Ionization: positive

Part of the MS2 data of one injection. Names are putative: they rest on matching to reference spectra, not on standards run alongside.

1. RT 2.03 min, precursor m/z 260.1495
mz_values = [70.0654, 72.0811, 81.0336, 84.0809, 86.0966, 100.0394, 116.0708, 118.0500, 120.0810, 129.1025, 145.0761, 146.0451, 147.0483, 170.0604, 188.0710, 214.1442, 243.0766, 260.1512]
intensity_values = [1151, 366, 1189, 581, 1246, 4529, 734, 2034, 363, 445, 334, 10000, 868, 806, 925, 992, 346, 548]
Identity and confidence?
Likely formula C12H21NO5 ([M+H]+, ion C12H22NO5+). Class: Carboxylic acids and derivatives.
Annotated peaks: 260.1512 precursor; 214.1442 C11H20NO3+; 146.0451 C5H8NO4+; 118.0500 C4H8NO3+; 116.0708 C5H10NO2+; 100.0394 C4H6NO2+; 86.0966 C5H12N+; 84.0809 C5H10N+; 81.0336 C5H5O+; 70.0654 C4H8N+

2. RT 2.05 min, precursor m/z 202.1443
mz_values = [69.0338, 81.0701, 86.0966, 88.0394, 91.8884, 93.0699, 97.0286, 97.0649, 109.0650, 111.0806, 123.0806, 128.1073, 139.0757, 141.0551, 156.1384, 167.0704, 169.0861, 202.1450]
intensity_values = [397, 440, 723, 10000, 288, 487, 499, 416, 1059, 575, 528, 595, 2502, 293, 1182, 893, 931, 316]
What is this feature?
Likely formula C10H19NO3 ([M+H]+, ion C10H20NO3+). Class: Carboxylic acids and derivatives.
Annotated peaks: 202.1450 precursor; 156.1384 C9H18NO+; 139.0757 C8H11O2+; 128.1073 C7H14NO+; 123.0806 C8H11O+; 111.0806 C7H11O+; 109.0650 C7H9O+; 97.0649 C6H9O+; 97.0286 C5H5O2+; 93.0699 C7H9+; 88.0394 C3H6NO2+; 86.0966 C5H12N+; 81.0701 C6H9+

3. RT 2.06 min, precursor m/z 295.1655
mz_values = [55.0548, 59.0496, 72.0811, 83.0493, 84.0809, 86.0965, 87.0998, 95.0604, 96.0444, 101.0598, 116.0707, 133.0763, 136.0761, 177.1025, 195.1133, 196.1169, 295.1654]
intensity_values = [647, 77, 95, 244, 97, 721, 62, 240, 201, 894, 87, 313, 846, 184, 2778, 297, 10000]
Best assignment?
Composition C15H23N2O4+; not identified further.
Annotated peaks: 295.1654 precursor; 195.1133 C10H15N2O2+; 177.1025 C10H13N2O+; 136.0761 C8H10NO+; 133.0763 C8H9N2+; 101.0598 C5H9O2+; 96.0444 C5H6NO+; 95.0604 C5H7N2+; 86.0965 C5H12N+; 83.0493 C5H7O+; 55.0548 C4H7+

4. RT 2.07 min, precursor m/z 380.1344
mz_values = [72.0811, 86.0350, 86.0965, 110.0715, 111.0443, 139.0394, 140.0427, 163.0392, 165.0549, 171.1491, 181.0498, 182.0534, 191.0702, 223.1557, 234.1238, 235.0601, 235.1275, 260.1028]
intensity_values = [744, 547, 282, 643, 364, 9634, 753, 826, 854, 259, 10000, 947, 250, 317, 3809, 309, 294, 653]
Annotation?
Likely formula C18H18O8 ([M+NH4]+, ion C18H22NO8+).
Annotated peaks: 181.0498 C9H9O4+; 165.0549 C9H9O3+; 163.0392 C9H7O3+; 139.0394 C7H7O3+

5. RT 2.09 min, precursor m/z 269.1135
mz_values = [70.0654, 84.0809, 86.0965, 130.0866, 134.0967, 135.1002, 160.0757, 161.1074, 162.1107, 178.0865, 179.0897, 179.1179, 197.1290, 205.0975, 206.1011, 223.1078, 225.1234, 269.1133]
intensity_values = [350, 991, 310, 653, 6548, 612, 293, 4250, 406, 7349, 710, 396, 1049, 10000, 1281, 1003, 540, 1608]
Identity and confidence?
Likely formula C12H16N2O5 ([M+H]+, ion C12H17N2O5+). Class: Carboxylic acids and derivatives.
Ranked candidates for C12H16N2O5 [M+H]+: NC(CCCCn1c(C=O)ccc1C(=O)O)C(=O)O (in silico) (0.18); something else (0.82)
Annotated peaks: 269.1133 precursor; 225.1234 C11H17N2O3+; 223.1078 C11H15N2O3+; 205.0975 C11H13N2O2+; 197.1290 C10H17N2O2+; 178.0865 C10H12NO2+; 161.1074 C10H13N2+; 134.0967 C9H12N+; 130.0866 C6H12NO2+; 84.0809 C5H10N+

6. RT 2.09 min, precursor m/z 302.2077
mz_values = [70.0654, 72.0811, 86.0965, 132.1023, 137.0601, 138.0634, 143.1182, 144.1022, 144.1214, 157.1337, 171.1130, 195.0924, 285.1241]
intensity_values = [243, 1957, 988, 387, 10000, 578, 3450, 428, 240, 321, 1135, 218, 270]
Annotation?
Likely formula C14H27N3O4 ([M+H]+, ion C14H28N3O4+).
Ranked candidates for C14H27N3O4 [M+H]+: Ala-Val-Leu, CC(C)CC(NC(=O)C(NC(=O)C(C)N)C(C)C)C(=O)O (0.19); Ala-Val-Ile, CCC(C)C(NC(=O)C(NC(=O)C(C)N)C(C)C)C(=O)O (0.09); something else (0.72)
Annotated peaks: 171.1130 C8H15N2O2+; 144.1022 C7H14NO2+; 143.1182 C7H15N2O+; 137.0601 C8H9O2+; 86.0965 C5H12N+; 72.0811 C4H10N+

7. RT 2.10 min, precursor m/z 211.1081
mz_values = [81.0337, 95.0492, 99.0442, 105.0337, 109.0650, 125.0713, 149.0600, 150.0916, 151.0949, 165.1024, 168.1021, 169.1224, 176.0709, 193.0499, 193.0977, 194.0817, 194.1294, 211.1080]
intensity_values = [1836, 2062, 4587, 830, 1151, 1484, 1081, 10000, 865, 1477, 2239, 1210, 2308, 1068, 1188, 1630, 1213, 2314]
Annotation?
Composition C10H15N2O3+; not identified further.
Annotated peaks: 211.1080 precursor; 194.0817 C10H12NO3+; 193.0977 C10H13N2O2+; 176.0709 C10H10NO2+; 168.1021 C9H14NO2+; 165.1024 C9H13N2O+; 150.0916 C9H12NO+; 149.0600 C9H9O2+; 125.0713 C6H9N2O+; 109.0650 C7H9O+; 105.0337 C7H5O+; 99.0442 C5H7O2+; 95.0492 C6H7O+; 81.0337 C5H5O+

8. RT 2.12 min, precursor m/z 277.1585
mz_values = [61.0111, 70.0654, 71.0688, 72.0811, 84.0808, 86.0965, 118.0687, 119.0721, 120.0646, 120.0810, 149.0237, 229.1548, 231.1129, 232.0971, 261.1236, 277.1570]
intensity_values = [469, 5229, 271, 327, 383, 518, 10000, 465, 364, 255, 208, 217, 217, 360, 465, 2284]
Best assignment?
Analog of Met-Leu (CSCCC(N)C(=O)NC(CC(C)C)C(=O)O); mass difference +14.0157, +CH2. Ion C12H25N2O3S+, neutral C12H24N2O3S. Most simply one more CH2 (methylated form or homolog), position undetermined. The link is tentative.
Annotated peaks: 277.1570 precursor; 229.1548 C11H21N2O3+; 120.0810 C8H10N+; 118.0687 C5H12NS+; 86.0965 C5H12N+; 84.0808 C5H10N+; 70.0654 C4H8N+; 61.0111 C2H5S+

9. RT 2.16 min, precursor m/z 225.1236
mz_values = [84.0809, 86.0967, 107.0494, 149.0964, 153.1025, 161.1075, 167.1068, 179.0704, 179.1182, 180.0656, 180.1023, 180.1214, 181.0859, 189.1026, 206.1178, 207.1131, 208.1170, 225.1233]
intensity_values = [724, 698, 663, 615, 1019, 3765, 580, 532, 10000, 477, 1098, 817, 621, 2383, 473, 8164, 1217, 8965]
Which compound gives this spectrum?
Likely formula C11H16N2O3 ([M+H]+, ion C11H17N2O3+).
Annotated peaks: 225.1233 precursor; 207.1131 C11H15N2O2+; 189.1026 C11H13N2O+; 181.0859 C10H13O3+; 180.1023 C10H14NO2+; 180.0656 C9H10NO3+; 179.1182 C10H15N2O+; 179.0704 C10H11O3+; 167.1068 C10H15O2+; 161.1075 C10H13N2+; 153.1025 C8H13N2O+; 149.0964 C10H13O+; 107.0494 C7H7O+; 86.0967 C5H12N+; 84.0809 C5H10N+

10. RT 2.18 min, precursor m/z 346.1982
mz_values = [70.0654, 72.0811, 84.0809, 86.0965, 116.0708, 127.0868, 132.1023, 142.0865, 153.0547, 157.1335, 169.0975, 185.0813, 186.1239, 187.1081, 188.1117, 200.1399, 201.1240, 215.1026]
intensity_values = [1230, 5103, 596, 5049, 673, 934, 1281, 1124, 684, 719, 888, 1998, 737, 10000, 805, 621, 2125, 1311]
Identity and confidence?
Likely formula C15H27N3O6 ([M+H]+, ion C15H28N3O6+). Class: Polypeptides.
Ranked candidates for C15H27N3O6 [M+H]+: Val-Asp-Ile, CCC(C)C(NC(=O)C(CC(=O)O)NC(=O)C(N)C(C)C)C(=O)O (0.09); Val-Asp-Leu, CC(C)CC(NC(=O)C(CC(=O)O)NC(=O)C(N)C(C)C)C(=O)O (0.07); something else (0.84)
Annotated peaks: 215.1026 C9H15N2O4+; 201.1240 C9H17N2O3+; 200.1399 C9H18N3O2+; 187.1081 C8H15N2O3+; 186.1239 C8H16N3O2+; 185.0813 C9H13O4+; 169.0975 C8H13N2O2+; 157.1335 C8H17N2O+; 153.0547 C8H9O3+; 142.0865 C7H12NO2+; 132.1023 C6H14NO2+; 127.0868 C6H11N2O+; 116.0708 C5H10NO2+; 86.0965 C5H12N+; 84.0809 C5H10N+; 72.0811 C4H10N+; 70.0654 C4H8N+

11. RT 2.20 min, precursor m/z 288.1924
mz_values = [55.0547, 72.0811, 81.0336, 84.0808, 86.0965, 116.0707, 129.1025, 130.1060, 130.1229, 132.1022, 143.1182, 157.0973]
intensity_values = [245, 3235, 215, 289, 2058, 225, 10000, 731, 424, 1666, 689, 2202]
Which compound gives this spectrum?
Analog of ValylIsoleucine (CCC(C)C(NC(=O)C(N)C(C)C)C(=O)O); mass difference +57.0215, +C2H3NO. Formula C13H25N3O4, [M+H]+. The formula is firmer than the structure.
Annotated peaks: 143.1182 C7H15N2O+; 132.1022 C6H14NO2+; 129.1025 C6H13N2O+; 116.0707 C5H10NO2+; 86.0965 C5H12N+; 84.0808 C5H10N+; 72.0811 C4H10N+; 55.0547 C4H7+

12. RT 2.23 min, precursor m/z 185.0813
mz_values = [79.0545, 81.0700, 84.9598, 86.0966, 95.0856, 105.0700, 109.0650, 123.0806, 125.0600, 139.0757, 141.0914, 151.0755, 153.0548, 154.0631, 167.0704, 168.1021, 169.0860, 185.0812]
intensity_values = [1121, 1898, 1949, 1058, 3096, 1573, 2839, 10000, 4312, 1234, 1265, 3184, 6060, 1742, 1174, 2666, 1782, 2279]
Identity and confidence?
Formula only (level 4): ion C9H13O4+; adduct uncertain. May be an in-source fragment of 10.
Annotated peaks: 185.0812 precursor; 167.0704 C9H11O3+; 154.0631 C8H10O3+•; 153.0548 C8H9O3+; 141.0914 C8H13O2+; 139.0757 C8H11O2+; 125.0600 C7H9O2+; 123.0806 C8H11O+; 109.0650 C7H9O+; 105.0700 C8H9+; 95.0856 C7H11+; 81.0700 C6H9+; 79.0545 C6H7+

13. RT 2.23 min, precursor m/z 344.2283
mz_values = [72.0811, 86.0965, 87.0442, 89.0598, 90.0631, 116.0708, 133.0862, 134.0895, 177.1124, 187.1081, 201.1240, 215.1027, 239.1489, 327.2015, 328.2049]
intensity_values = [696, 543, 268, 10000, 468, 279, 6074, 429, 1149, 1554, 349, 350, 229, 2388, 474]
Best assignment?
C14H30O8, seen as [M+NH4]+; assigned to heptaethylene glycol, OCCOCCOCCOCCOCCOCCOCCO. Class: Organooxygen compounds.
Ranked candidates for C14H30O8 [M+NH4]+: heptaethylene glycol, OCCOCCOCCOCCOCCOCCOCCO (0.95); something else (0.05)
Annotated peaks: 327.2015 C14H31O8+; 177.1124 C8H17O4+ (*CCOCCOCCOCCO); 133.0862 C6H13O3+ (*CCOCCOCCO); 89.0598 C4H9O2+ (*CCOCCO)

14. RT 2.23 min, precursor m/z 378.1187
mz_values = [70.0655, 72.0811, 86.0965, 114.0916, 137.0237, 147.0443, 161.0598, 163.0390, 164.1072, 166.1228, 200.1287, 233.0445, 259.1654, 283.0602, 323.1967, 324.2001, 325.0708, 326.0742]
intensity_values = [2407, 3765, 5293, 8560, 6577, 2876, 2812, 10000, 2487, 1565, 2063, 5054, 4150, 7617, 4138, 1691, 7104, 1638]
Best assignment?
Composition C18H20NO8+; not identified further.
Annotated peaks: 325.0708 C18H13O6+; 283.0602 C16H11O5+; 233.0445 C12H9O5+; 166.1228 C10H16NO+; 164.1072 C10H14NO+; 163.0390 C9H7O3+; 161.0598 C10H9O2+; 147.0443 C9H7O2+; 137.0237 C7H5O3+

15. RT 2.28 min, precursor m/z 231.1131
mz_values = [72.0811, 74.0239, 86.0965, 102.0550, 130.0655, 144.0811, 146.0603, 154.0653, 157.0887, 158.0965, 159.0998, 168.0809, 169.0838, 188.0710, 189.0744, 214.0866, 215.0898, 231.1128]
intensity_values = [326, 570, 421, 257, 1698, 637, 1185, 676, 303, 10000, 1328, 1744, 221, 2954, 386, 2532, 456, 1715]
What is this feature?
Level 2: Tetrahydroharman-3-carboxylic acid | C13H14N2O2 | [M+H]+ | CC1NC(C(=O)O)Cc2c1[nH]c1ccccc21. Belongs to Alkaloids and derivatives > Harmala alkaloids.
Annotated peaks: 231.1128 precursor; 214.0866 C13H12NO2+; 188.0710 C11H10NO2+; 168.0809 C12H10N+; 158.0965 C11H12N+; 154.0653 C11H8N+; 146.0603 C9H8NO+; 144.0811 C10H10N+; 130.0655 C9H8N+ indolylmethyl (quinolinium); 102.0550 C4H8NO2+; 74.0239 C2H4NO2+

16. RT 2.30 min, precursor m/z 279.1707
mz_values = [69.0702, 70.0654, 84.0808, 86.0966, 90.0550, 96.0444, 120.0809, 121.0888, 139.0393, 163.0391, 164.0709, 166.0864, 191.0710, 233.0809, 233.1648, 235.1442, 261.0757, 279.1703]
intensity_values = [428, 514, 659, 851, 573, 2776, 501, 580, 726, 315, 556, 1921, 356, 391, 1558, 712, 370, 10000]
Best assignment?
Composition C15H23N2O3+; not identified further. Class: Carboxylic acids and derivatives.
Annotated peaks: 279.1703 precursor; 235.1442 C13H19N2O2+; 233.1648 C14H21N2O+; 191.0710 C11H11O3+; 166.0864 C9H12NO2+; 164.0709 C9H10NO2+; 163.0391 C9H7O3+; 139.0393 C7H7O3+; 121.0888 C8H11N+•; 120.0809 C8H10N+; 96.0444 C5H6NO+; 90.0550 C3H8NO2+; 86.0966 C5H12N+; 84.0808 C5H10N+; 70.0654 C4H8N+; 69.0702 C5H9+

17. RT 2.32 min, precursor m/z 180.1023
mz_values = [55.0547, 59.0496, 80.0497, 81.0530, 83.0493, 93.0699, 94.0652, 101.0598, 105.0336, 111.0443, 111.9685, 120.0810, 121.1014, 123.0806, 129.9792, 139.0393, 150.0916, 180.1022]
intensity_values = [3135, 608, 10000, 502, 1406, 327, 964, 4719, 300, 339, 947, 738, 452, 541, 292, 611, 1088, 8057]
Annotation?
Composition C10H14NO2+; not identified further.
Ranked candidates for C10H14NO2 [M]+: carboxybutylpyridinium, O=C(O)CCCC[n+]1ccccc1 (0.16); something else (0.84)
Annotated peaks: 180.1022 precursor; 150.0916 C9H12NO+; 123.0806 C8H11O+; 121.1014 C9H13+; 120.0810 C8H10N+; 101.0598 C5H9O2+; 94.0652 C6H8N+; 83.0493 C5H7O+; 80.0497 C5H6N+; 59.0496 C3H7O+; 55.0547 C4H7+

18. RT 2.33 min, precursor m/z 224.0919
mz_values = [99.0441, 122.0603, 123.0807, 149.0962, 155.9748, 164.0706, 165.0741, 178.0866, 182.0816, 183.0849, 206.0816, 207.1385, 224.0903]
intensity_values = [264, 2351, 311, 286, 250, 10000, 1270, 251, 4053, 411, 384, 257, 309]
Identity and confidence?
Composition C11H14NO4+; not identified further. Class: Phenylpropanoic acids.
Annotated peaks: 224.0903 precursor; 182.0816 C9H12NO3+; 164.0706 C9H10NO2+; 122.0603 C7H8NO+

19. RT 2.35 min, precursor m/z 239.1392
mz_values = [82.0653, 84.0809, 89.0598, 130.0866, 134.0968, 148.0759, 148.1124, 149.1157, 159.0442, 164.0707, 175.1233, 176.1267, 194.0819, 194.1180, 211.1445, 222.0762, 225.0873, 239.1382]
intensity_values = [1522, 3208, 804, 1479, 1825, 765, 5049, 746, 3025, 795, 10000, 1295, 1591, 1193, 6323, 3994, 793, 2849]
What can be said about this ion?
Best ion formula, uncertain: C12H19N2O3+. Class: Carboxylic acids and derivatives.
Ranked candidates for C12H18N2O3 [M+H]+: 2-amino-6-(2-formyl-5-methylpyrrol-1-yl)hexanoic acid, Cc1ccc(C=O)n1CCCCC(N)C(=O)O (in silico) (0.19); something else (0.81)
Annotated peaks: 239.1382 precursor; 211.1445 C11H19N2O2+; 194.1180 C11H16NO2+; 194.0819 C10H12NO3+; 175.1233 C11H15N2+; 164.0707 C9H10NO2+; 148.1124 C10H14N+; 148.0759 C9H10NO+; 134.0968 C9H12N+; 130.0866 C6H12NO2+; 84.0809 C5H10N+; 82.0653 C5H8N+

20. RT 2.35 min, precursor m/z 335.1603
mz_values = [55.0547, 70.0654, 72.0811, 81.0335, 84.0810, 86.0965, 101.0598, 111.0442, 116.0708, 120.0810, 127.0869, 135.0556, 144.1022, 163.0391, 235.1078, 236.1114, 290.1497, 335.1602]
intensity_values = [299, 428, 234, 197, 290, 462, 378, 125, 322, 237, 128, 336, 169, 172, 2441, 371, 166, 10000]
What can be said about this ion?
Best ion formula, uncertain: C17H23N2O5+. Another ion of the same compound would help confirm this.
Annotated peaks: 335.1602 precursor; 235.1078 C12H15N2O3+; 163.0391 C9H7O3+; 144.1022 C7H14NO2+; 135.0556 C7H7N2O+; 127.0869 C6H11N2O+; 120.0810 C8H10N+; 116.0708 C5H10NO2+; 111.0442 C6H7O2+; 101.0598 C5H9O2+; 86.0965 C5H12N+; 84.0810 C5H10N+; 81.0335 C5H5O+; 72.0811 C4H10N+; 70.0654 C4H8N+; 55.0547 C4H7+
